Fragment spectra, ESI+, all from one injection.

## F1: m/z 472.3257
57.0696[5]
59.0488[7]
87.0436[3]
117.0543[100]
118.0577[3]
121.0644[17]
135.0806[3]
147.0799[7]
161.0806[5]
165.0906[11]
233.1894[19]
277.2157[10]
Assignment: C25H46NO7+; most likely C25H42O7 as [M+NH4]+. No structure assigned. Class: Benzene and substituted derivatives. Retention 19.8 min.
Candidates for C25H42O7 [M+NH4]+, with the chance of each: COC(=O)COCCOCCOCCOCCOc1ccc(C(C)(C)CC(C)(C)C)cc1 (in silico), p=0.21; CCCCCCCCc1ccc(OCCOCCOCCOCCOCC(=O)OC)cc1, p=0.04; none of these, p=0.75
Annotated peaks: m/z 277.2157 C18H29O2+; m/z 233.1894 C16H25O+; m/z 165.0906 C10H13O2+; m/z 161.0806 C7H13O4+; m/z 147.0799 C10H11O+; m/z 121.0644 C8H9O+; m/z 117.0543 C5H9O3+; m/z 59.0488 C3H7O+; m/z 57.0696 C4H9+

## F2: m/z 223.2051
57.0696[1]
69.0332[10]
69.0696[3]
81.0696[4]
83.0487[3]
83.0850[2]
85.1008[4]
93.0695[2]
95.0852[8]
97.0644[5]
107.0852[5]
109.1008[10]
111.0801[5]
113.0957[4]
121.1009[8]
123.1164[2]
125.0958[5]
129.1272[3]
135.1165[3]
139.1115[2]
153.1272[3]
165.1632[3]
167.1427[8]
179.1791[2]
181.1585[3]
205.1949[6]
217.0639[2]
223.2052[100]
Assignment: C15H27O+; most likely C15H26O as [M+H]+. No structure assigned. Retention 19.8 min.
Annotated peaks: m/z 223.2052 precursor; m/z 205.1949 C15H25+ loss of H2O; m/z 181.1585 C12H21O+ loss of C3H6; m/z 179.1791 C13H23+ loss of C2H4O; m/z 167.1427 C11H19O+ loss of C4H8; m/z 165.1632 C12H21+ loss of C3H6O; m/z 153.1272 C10H17O+ loss of C5H10; m/z 139.1115 C9H15O+ loss of C6H12; m/z 135.1165 C10H15+ loss of C5H12O; m/z 129.1272 C8H17O+ loss of C7H10; m/z 125.0958 C8H13O+ loss of C7H14; m/z 123.1164 C9H15+; m/z 121.1009 C9H13+; m/z 113.0957 C7H13O+; m/z 111.0801 C7H11O+; m/z 109.1008 C8H13+; m/z 107.0852 C8H11+; m/z 97.0644 C6H9O+; m/z 95.0852 C7H11+; m/z 93.0695 C7H9+; m/z 85.1008 C6H13+; m/z 83.0850 C6H11+; m/z 83.0487 C5H7O+; m/z 81.0696 C6H9+; m/z 69.0696 C5H9+; m/z 69.0332 C4H5O+; m/z 57.0696 C4H9+

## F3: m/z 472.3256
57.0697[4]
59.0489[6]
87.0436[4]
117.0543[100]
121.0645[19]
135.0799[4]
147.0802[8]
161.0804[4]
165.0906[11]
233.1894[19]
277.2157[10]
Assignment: C25H46NO7+; most likely C25H42O7 as [M+NH4]+. No structure assigned. Class: Benzene and substituted derivatives. Retention 19.8 min.
Candidates for C25H42O7 [M+NH4]+, with the chance of each: COC(=O)COCCOCCOCCOCCOc1ccc(C(C)(C)CC(C)(C)C)cc1 (in silico), p=0.21; CCCCCCCCc1ccc(OCCOCCOCCOCCOCC(=O)OC)cc1, p=0.04; none of these, p=0.75
Annotated peaks: m/z 277.2157 C18H29O2+; m/z 233.1894 C16H25O+; m/z 165.0906 C10H13O2+; m/z 161.0804 C7H13O4+; m/z 147.0802 C10H11O+; m/z 121.0645 C8H9O+; m/z 117.0543 C5H9O3+; m/z 59.0489 C3H7O+

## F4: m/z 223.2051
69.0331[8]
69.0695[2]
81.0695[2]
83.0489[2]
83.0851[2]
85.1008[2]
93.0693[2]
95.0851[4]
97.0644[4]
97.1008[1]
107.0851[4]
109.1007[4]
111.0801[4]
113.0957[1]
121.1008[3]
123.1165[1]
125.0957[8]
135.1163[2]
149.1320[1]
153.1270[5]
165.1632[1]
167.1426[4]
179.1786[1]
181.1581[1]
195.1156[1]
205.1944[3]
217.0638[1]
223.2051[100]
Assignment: C15H27O+; most likely C15H26O as [M+H]+. No structure assigned. Retention 19.8 min.
Candidates for C15H26O [M+H]+, with the chance of each: 3-heptyl-5,5-dimethylcyclohex-2-en-1-one, CCCCCCCC1=CC(=O)CC(C)(C)C1, p=0.43; none of these, p=0.57
Annotated peaks: m/z 223.2051 precursor; m/z 205.1944 C15H25+ loss of H2O; m/z 181.1581 C12H21O+ loss of C3H6; m/z 179.1786 C13H23+ loss of C2H4O; m/z 167.1426 C11H19O+ loss of C4H8; m/z 165.1632 C12H21+ loss of C3H6O; m/z 153.1270 C10H17O+ loss of C5H10; m/z 149.1320 C11H17+ loss of C4H10O; m/z 135.1163 C10H15+ loss of C5H12O; m/z 125.0957 C8H13O+ loss of C7H14; m/z 123.1165 C9H15+; m/z 121.1008 C9H13+; m/z 113.0957 C7H13O+; m/z 111.0801 C7H11O+; m/z 109.1007 C8H13+; m/z 107.0851 C8H11+; m/z 97.1008 C7H13+; m/z 97.0644 C6H9O+; m/z 95.0851 C7H11+; m/z 93.0693 C7H9+; m/z 85.1008 C6H13+; m/z 83.0851 C6H11+; m/z 83.0489 C5H7O+; m/z 81.0695 C6H9+; m/z 69.0695 C5H9+; m/z 69.0331 C4H5O+

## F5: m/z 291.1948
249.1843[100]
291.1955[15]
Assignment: Composition C18H27O3+; not identified further. Retention 20.0 min.
Annotated peaks: m/z 291.1955 precursor; m/z 249.1843 C16H25O2+ loss of C2H2O

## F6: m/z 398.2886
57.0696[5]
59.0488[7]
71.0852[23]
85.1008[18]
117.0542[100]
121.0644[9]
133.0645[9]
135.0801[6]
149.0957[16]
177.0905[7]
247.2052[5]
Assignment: C22H40NO5+; most likely C22H36O5 as [M+NH4]+. No structure assigned. Retention 20.4 min.
Annotated peaks: m/z 247.2052 C17H27O+; m/z 177.0905 C11H13O2+; m/z 149.0957 C10H13O+; m/z 135.0801 C9H11O+; m/z 133.0645 C9H9O+; m/z 121.0644 C8H9O+; m/z 117.0542 C5H9O3+; m/z 85.1008 C6H13+; m/z 71.0852 C5H11+; m/z 59.0488 C3H7O+; m/z 57.0696 C4H9+

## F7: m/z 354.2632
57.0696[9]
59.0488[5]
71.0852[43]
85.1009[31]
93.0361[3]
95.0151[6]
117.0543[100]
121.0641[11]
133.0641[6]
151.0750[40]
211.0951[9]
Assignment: C20H36NO4+; most likely C20H32O4 as [M+NH4]+. No structure assigned. Retention 20.5 min.
Annotated peaks: m/z 211.0951 C11H15O4+; m/z 151.0750 C9H11O2+; m/z 133.0641 C9H9O+; m/z 121.0641 C8H9O+; m/z 117.0543 C5H9O3+; m/z 85.1009 C6H13+; m/z 71.0852 C5H11+; m/z 59.0488 C3H7O+; m/z 57.0696 C4H9+

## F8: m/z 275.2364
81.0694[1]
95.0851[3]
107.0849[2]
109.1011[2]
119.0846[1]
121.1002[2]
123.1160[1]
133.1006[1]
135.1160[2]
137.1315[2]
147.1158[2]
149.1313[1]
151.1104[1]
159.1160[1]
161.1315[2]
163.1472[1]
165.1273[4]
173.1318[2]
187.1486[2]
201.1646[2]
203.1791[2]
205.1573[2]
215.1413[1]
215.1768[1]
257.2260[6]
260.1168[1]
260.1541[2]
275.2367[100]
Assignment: Composition C19H31O+; not identified further. Retention 20.9 min.
Annotated peaks: m/z 275.2367 precursor; m/z 257.2260 C19H29+ loss of H2O; m/z 205.1573 C14H21O+ loss of C5H10; m/z 203.1791 C15H23+ loss of C4H8O; m/z 173.1318 C13H17+; m/z 165.1273 C11H17O+; m/z 163.1472 C12H19+; m/z 161.1315 C12H17+; m/z 159.1160 C12H15+; m/z 151.1104 C10H15O+; m/z 149.1313 C11H17+; m/z 147.1158 C11H15+; m/z 137.1315 C10H17+; m/z 135.1160 C10H15+; m/z 133.1006 C10H13+; m/z 123.1160 C9H15+; m/z 121.1002 C9H13+; m/z 119.0846 C9H11+; m/z 109.1011 C8H13+; m/z 107.0849 C8H11+; m/z 95.0851 C7H11+; m/z 81.0694 C6H9+

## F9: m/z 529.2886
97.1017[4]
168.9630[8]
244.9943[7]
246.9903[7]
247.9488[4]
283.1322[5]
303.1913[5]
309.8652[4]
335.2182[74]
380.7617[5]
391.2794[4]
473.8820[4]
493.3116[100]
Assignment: No confident match or formula. Retention 21.0 min.

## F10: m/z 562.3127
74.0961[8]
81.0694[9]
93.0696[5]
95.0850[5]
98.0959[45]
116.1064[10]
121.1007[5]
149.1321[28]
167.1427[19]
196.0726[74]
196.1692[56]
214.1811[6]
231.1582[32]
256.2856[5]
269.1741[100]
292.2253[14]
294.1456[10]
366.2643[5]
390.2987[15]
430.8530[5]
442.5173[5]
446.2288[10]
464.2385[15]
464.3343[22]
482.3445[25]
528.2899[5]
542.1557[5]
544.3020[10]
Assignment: Formula only (level 4): C27H48NO9P, [M+H]+. Retention 21.2 min.
Annotated peaks: m/z 544.3020 C27H47NO8P+ loss of H2O; m/z 464.3343 C27H46NO5+ loss of H3PO4; m/z 464.2385 C21H39NO8P+ loss of C6H10O; m/z 446.2288 C21H37NO7P+; m/z 390.2987 C24H40NO3+; m/z 294.1456 C12H25NO5P+; m/z 292.2253 C18H30NO2+; m/z 269.1741 C15H25O4+; m/z 231.1582 C12H23O4+; m/z 196.1692 C12H22NO+; m/z 196.0726 C6H15NO4P+; m/z 167.1427 C11H19O+; m/z 149.1321 C11H17+; m/z 121.1007 C9H13+; m/z 116.1064 C6H14NO+; m/z 98.0959 C6H12N+; m/z 95.0850 C7H11+; m/z 93.0696 C7H9+; m/z 81.0694 C6H9+; m/z 74.0961 C4H12N+

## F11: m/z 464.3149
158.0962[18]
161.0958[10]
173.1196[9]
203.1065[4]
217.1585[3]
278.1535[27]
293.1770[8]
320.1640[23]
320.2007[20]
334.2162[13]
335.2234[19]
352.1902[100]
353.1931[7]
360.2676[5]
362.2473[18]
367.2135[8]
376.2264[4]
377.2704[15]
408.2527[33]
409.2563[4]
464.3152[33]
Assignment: Composition C30H42NO3+; not identified further. Retention 21.2 min.
Annotated peaks: m/z 464.3152 precursor; m/z 408.2527 C26H34NO3+ loss of C4H8; m/z 377.2704 C26H35NO+•; m/z 376.2264 C25H30NO2+ loss of C5H12O; m/z 362.2473 C25H32NO+; m/z 360.2676 C26H34N+; m/z 352.1902 C22H26NO3+; m/z 335.2234 C23H29NO+•; m/z 334.2162 C23H28NO+; m/z 320.2007 C22H26NO+; m/z 320.1640 C21H22NO2+; m/z 278.1535 C19H20NO+; m/z 161.0958 C11H13O+; m/z 158.0962 C11H12N+

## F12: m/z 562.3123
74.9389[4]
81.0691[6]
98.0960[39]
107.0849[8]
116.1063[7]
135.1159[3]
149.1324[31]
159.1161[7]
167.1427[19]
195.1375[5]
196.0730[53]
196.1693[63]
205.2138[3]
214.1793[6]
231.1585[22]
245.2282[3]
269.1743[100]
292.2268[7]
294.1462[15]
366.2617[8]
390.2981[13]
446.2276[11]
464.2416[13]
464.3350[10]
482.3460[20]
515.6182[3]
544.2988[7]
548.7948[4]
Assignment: C27H49NO9P+ fits the precursor and fragments; [M+H]+ of C27H48NO9P. Structure not assigned. Retention 21.3 min.
Annotated peaks: m/z 482.3460 C27H48NO6+ loss of HPO3; m/z 464.3350 C27H46NO5+ loss of H3PO4; m/z 446.2276 C21H37NO7P+; m/z 390.2981 C24H40NO3+; m/z 366.2617 C21H36NO4+; m/z 294.1462 C12H25NO5P+; m/z 292.2268 C18H30NO2+; m/z 269.1743 C15H25O4+; m/z 231.1585 C12H23O4+; m/z 214.1793 C12H24NO2+; m/z 196.1693 C12H22NO+; m/z 196.0730 C6H15NO4P+; m/z 195.1375 C12H19O2+; m/z 167.1427 C11H19O+; m/z 159.1161 C12H15+; m/z 149.1324 C11H17+; m/z 116.1063 C6H14NO+; m/z 107.0849 C8H11+; m/z 98.0960 C6H12N+; m/z 81.0691 C6H9+

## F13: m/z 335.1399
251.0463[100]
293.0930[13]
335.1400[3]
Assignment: C18H24O4P+; most likely C18H23O4P as [M+H]+. No structure assigned. Class: Organic phosphoric acids and derivatives. Retention 21.5 min.
Candidates for C18H23O4P [M+H]+, with the chance of each: bis(2-propan-2-ylphenyl) hydrogen phosphate, CC(C)c1ccccc1OP(=O)(O)Oc1ccccc1C(C)C, p=0.06; bis(4-propan-2-ylphenyl) hydrogen phosphate, CC(C)c1ccc(OP(=O)(O)Oc2ccc(C(C)C)cc2)cc1, p=0.06; bis(3-propan-2-ylphenyl) hydrogen phosphate, CC(C)c1cccc(OP(=O)(O)Oc2cccc(C(C)C)c2)c1, p=0.06; none of these, p=0.82
Annotated peaks: m/z 335.1400 precursor; m/z 293.0930 C15H18O4P+ loss of C3H6; m/z 251.0463 C12H12O4P+ loss of C6H12

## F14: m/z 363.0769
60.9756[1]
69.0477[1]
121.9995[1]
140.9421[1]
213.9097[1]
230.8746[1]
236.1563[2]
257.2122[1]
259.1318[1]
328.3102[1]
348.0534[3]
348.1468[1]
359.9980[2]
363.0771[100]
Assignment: Unassigned. Retention 21.6 min.

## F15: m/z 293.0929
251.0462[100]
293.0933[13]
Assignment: C15H18O4P+; most likely C15H17O4P as [M+H]+. No structure assigned. Class: Organic phosphoric acids and derivatives. Retention 21.8 min.
Candidates for C15H17O4P [M+H]+, with the chance of each: Isopropyl diphenyl phosphate, CC(C)OP(=O)(Oc1ccccc1)Oc1ccccc1, p=0.22; none of these, p=0.78
Annotated peaks: m/z 293.0933 precursor; m/z 251.0462 C12H12O4P+ loss of C3H6

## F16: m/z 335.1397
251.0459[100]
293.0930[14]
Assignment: C18H24O4P+; most likely C18H23O4P as [M+H]+. No structure assigned. Class: Organic phosphoric acids and derivatives. Retention 22.0 min.
Candidates for C18H23O4P [M+H]+, with the chance of each: bis(2-propan-2-ylphenyl) hydrogen phosphate, CC(C)c1ccccc1OP(=O)(O)Oc1ccccc1C(C)C, p=0.06; bis(4-propan-2-ylphenyl) hydrogen phosphate, CC(C)c1ccc(OP(=O)(O)Oc2ccc(C(C)C)cc2)cc1, p=0.06; bis(3-propan-2-ylphenyl) hydrogen phosphate, CC(C)c1cccc(OP(=O)(O)Oc2cccc(C(C)C)c2)c1, p=0.06; none of these, p=0.82
Annotated peaks: m/z 293.0930 C15H18O4P+ loss of C3H6; m/z 251.0459 C12H12O4P+ loss of C6H12

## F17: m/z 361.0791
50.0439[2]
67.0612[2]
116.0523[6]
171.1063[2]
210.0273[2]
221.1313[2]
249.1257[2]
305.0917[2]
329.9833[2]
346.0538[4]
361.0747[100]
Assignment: Unknown. Retention 22.0 min.

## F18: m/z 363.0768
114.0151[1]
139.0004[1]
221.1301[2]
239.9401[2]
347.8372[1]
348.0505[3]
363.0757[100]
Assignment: No confident match or formula. Retention 22.0 min.

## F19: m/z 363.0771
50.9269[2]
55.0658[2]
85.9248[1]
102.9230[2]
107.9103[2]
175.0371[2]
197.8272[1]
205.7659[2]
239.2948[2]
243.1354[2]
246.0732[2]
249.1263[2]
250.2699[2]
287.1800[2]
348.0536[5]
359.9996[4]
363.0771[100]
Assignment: Not annotated. Retention 22.0 min.

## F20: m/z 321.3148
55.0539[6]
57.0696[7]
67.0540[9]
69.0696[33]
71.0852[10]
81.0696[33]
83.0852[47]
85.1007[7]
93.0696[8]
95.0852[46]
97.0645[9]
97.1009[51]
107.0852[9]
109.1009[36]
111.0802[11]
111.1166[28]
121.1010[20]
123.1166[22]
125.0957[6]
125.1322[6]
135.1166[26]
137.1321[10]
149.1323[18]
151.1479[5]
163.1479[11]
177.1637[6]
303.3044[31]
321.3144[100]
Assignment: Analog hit: FA 18:1 | [M+H-H2O]+ | delta +56.0626 | +C4H8. 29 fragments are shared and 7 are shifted. That gives C22H41O+. Reads as C4H8 more (longer chain). Retention 22.2 min.
Annotated peaks: m/z 321.3144 precursor; m/z 303.3044 C22H39+ loss of H2O; m/z 177.1637 C13H21+; m/z 163.1479 C12H19+; m/z 151.1479 C11H19+; m/z 149.1323 C11H17+; m/z 137.1321 C10H17+; m/z 135.1166 C10H15+; m/z 125.1322 C9H17+; m/z 125.0957 C8H13O+; m/z 123.1166 C9H15+; m/z 121.1010 C9H13+; m/z 111.1166 C8H15+; m/z 111.0802 C7H11O+; m/z 109.1009 C8H13+; m/z 107.0852 C8H11+; m/z 97.1009 C7H13+; m/z 97.0645 C6H9O+; m/z 95.0852 C7H11+; m/z 93.0696 C7H9+; m/z 85.1007 C6H13+; m/z 83.0852 C6H11+; m/z 81.0696 C6H9+; m/z 71.0852 C5H11+; m/z 69.0696 C5H9+; m/z 67.0540 C5H7+; m/z 57.0696 C4H9+; m/z 55.0539 C4H7+

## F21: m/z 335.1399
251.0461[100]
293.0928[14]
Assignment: C18H24O4P+; most likely C18H23O4P as [M+H]+. No structure assigned. Class: Organic phosphoric acids and derivatives. Retention 22.3 min.
Candidates for C18H23O4P [M+H]+, with the chance of each: bis(2-propan-2-ylphenyl) hydrogen phosphate, CC(C)c1ccccc1OP(=O)(O)Oc1ccccc1C(C)C, p=0.06; bis(4-propan-2-ylphenyl) hydrogen phosphate, CC(C)c1ccc(OP(=O)(O)Oc2ccc(C(C)C)cc2)cc1, p=0.06; bis(3-propan-2-ylphenyl) hydrogen phosphate, CC(C)c1cccc(OP(=O)(O)Oc2cccc(C(C)C)c2)c1, p=0.06; none of these, p=0.82
Annotated peaks: m/z 293.0928 C15H18O4P+ loss of C3H6; m/z 251.0461 C12H12O4P+ loss of C6H12

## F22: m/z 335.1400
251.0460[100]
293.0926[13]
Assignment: C18H24O4P+; most likely C18H23O4P as [M+H]+. No structure assigned. Class: Organic phosphoric acids and derivatives. Retention 22.3 min.
Candidates for C18H23O4P [M+H]+, with the chance of each: bis(2-propan-2-ylphenyl) hydrogen phosphate, CC(C)c1ccccc1OP(=O)(O)Oc1ccccc1C(C)C, p=0.06; bis(4-propan-2-ylphenyl) hydrogen phosphate, CC(C)c1ccc(OP(=O)(O)Oc2ccc(C(C)C)cc2)cc1, p=0.06; bis(3-propan-2-ylphenyl) hydrogen phosphate, CC(C)c1cccc(OP(=O)(O)Oc2cccc(C(C)C)c2)c1, p=0.06; none of these, p=0.82
Annotated peaks: m/z 293.0926 C15H18O4P+ loss of C3H6; m/z 251.0460 C12H12O4P+ loss of C6H12

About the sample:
Source given for the study: environmental samples
MS platform: Q Exactive
Preparation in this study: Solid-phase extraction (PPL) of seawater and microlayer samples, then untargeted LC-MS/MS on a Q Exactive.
Material: dissolved organic matter
Extract: solid-phase extraction (PPL)
Setting: seaspray mesocosm
Project: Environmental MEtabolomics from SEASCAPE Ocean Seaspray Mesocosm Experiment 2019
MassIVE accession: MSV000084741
